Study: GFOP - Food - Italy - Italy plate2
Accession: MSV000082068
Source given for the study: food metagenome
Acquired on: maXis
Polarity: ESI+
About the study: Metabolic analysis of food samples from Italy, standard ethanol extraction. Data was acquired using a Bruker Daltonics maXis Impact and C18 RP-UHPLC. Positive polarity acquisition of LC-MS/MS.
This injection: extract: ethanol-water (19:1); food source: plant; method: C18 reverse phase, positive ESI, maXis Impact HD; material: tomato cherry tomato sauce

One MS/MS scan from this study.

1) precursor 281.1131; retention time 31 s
114.101/34|138.091/37|151.062/64|164.068/38|166.085/1000 C9H12NO2+|167.089/93|192.102/321 C11H14NO2+ (loss of C2H3NO3)|193.106/32|204.101/34|222.112/33|235.107/165 C12H15N2O3+ (loss of CH2O2)|236.090/120 C12H14NO4+ (loss of CH3NO)|237.123/76 C12H17N2O3+ (loss of CO2)|254.101/53 C12H16NO5+ (loss of HCN)|263.100/41 C13H15N2O4+ (loss of H2O)|264.086/95 C13H14NO5+ (loss of NH3)|267.150/37|281.113/49 C13H17N2O5+ precursor

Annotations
1 (281.1131): Likely formula C13H16N2O5 ([M+H]+, ion C13H17N2O5+). Likely class: Carboxylic acids and derivatives.
Ranked candidates for C13H16N2O5 [M+H]+: Asp-Phe, NC(CC(=O)O)C(=O)NC(Cc1ccccc1)C(=O)O 0.10 | none of these 0.90
